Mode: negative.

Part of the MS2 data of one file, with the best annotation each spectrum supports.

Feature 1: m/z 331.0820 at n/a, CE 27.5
Low [≤ 5 %]	70.911,161.060 [C10H9O2-],175.076 [C11H11O2-],203.071 [C12H11O3-],213.091,226.095,241.087 [C15H13O3- loss of C2H2O4]
Mid [5–20 %]	140.012,172.053 [C11H8O2-•],173.060 [C11H9O2-],186.068 [C12H10O2-•],189.056 [C11H9O3-],189.092,199.040 [C12H7O3-],200.084,201.091,215.106,224.084 [C15H12O2-•],228.079,244.106
High [> 20 %]	185.061 [C12H9O2-],187.076 [C12H11O2-],196.053 [C13H8O2-•],199.076 [C13H11O2-],204.079 [C12H12O3-•],209.060 [C14H9O2-],213.056 [C13H9O3-],214.063 [C13H10O3-•],223.076 [C15H11O2-],225.092 [C15H13O2-],243.102 [C15H15O3- loss of C2O4]
Which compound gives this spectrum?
Ion formula C17H15O7-; adduct and structure open.

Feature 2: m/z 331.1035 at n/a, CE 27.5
Low [≤ 5 %]	84.009,157.051 [C7H9O4-]
Mid [5–20 %]	110.001,113.061 [C6H9O2-],125.024 [C6H5O3-],137.996,154.024,167.035 [C8H7O4-],169.050 [C8H9O4-],173.046 [C7H9O5-],331.104 [C14H19O9- (precursor)]
High [> 20 %]	153.019 [C7H5O4-],168.043 [C8H8O4-•]
What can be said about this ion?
Ion formula C14H19O9-; adduct and structure open.

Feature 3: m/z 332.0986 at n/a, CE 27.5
Low [≤ 5 %]	55.019 [C3H3O-],147.030 [C5H7O5-],165.040 [C5H9O6-],185.065
Mid [5–20 %]	59.014 [C2H3O2-],71.014 [C3H3O2-],140.072 [C7H10NO2-],332.099 [C13H18NO9- (precursor)]
High [> 20 %]	112.040 [C5H6NO2-],124.040 [C6H6NO2-],184.061 [C8H10NO4-]
What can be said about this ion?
Tentative composition C13H18NO9-.

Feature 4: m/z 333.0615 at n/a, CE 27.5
Low [≤ 5 %]	271.098
Mid [5–20 %]	65.003 [C4HO-],109.030 [C6H5O2-],136.988,137.996,164.983,166.996,187.040 [C11H7O3-],187.076 [C12H11O2-],188.084,189.092,191.035 [C10H7O4-],201.092 [C13H13O2-],203.034,216.079,217.124,227.107,231.030 [C12H7O5-],245.118,259.025 [C13H7O6- loss of C3H6O2],288.023,302.039,319.041
High [> 20 %]	110.001,111.009 [C5H3O3-],139.004,147.045 [C9H7O2-],165.991,193.986,286.012,287.019,289.108,301.035 [C15H9O7- loss of CH4O],303.014,318.038 [C15H10O8-•],333.062 [C16H13O8- (precursor)]
What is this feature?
C16H13O8-; most likely C16H14O8 as [M-H]-. No structure assigned.

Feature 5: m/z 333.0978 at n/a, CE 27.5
Mid [5–20 %]	57.035 [C3H5O-],101.024 [C4H5O3-],148.054 [C9H8O2-•],160.052,161.061 [C10H9O2-],175.040 [C10H7O3-],175.076 [C11H11O2-],176.048 [C10H8O3-•],186.068 [C12H10O2-•],187.041 [C11H7O3-],189.092 [C12H13O2-],192.042,198.068,200.047,225.092 [C15H13O2-],228.111,229.086,246.121,271.097 [C16H15O4- loss of CH2O3],290.111
High [> 20 %]	147.045 [C9H7O2-],159.045 [C10H7O2-],172.053 [C11H8O2-•],173.061 [C11H9O2-],187.076 [C12H11O2-],189.056 [C11H9O3-],197.061 [C13H9O2-],201.056 [C12H9O3-],201.092 [C13H13O2-],204.079 [C12H12O3-•],215.071 [C13H11O3-],216.079 [C13H12O3-•],227.108 [C15H15O2-],245.118 [C15H17O3- loss of C2O4],289.108 [C16H17O5- loss of CO2],333.098 [C17H17O7- (precursor)]
Annotation?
C17H17O7-; most likely C17H18O7 as [M-H]-. No structure assigned.

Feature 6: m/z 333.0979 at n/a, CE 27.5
Low [≤ 5 %]	133.030 [C8H5O2-],193.046
Mid [5–20 %]	91.055 [C7H7-],105.035 [C7H5O-],119.050 [C8H7O-],121.030 [C7H5O2-],122.037,139.040 [C7H7O3-],163.040 [C9H7O3-],191.035 [C10H7O4-],207.030 [C10H7O5-],224.032,236.032 [C11H8O6-•],333.098 [C17H17O7- (precursor)]
High [> 20 %]	137.024 [C7H5O3-],147.045 [C9H7O2-],148.053 [C9H8O2-•],192.043 [C10H8O4-•]
Which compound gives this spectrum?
C17H17O7-; most likely C17H18O7 as [M-H]-. No structure assigned.

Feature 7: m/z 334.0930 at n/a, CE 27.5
Low [≤ 5 %]	85.029 [C4H5O2-],117.054,173.045 [C7H9O5-],334.092 [C16H16NO7- (precursor)]
Mid [5–20 %]	161.044
High [> 20 %]	116.051 [C8H6N-],160.040 [C9H6NO2-],191.056 [C7H11O6-]
What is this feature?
Tentative composition C16H16NO7-.

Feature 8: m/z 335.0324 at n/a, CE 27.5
Low [≤ 5 %]	145.029 [C9H5O2-],189.019,215.035 [C12H7O4-],271.054
Mid [5–20 %]	93.034 [C6H5O-],117.035 [C8H5O-],143.050 [C10H7O-],147.045 [C9H7O2-],159.045 [C10H7O2-],163.040 [C9H7O3-],171.045 [C11H7O2-],179.035 [C9H7O4-],187.040 [C11H7O3-],189.056 [C11H9O3-],243.030 [C13H7O5- loss of C3H5ClO],272.026,289.035
High [> 20 %]	271.025,284.032,299.056 [C16H11O6- loss of HCl]
Annotation?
C16H12ClO6-; most likely C16H12O6 as [M+Cl]-. No structure assigned.
Ranked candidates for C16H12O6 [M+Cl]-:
Diosmetin, COc1ccc(-c2cc(=O)c3c(O)cc(O)cc3o2)cc1O, p=0.14
none of these, p=0.86
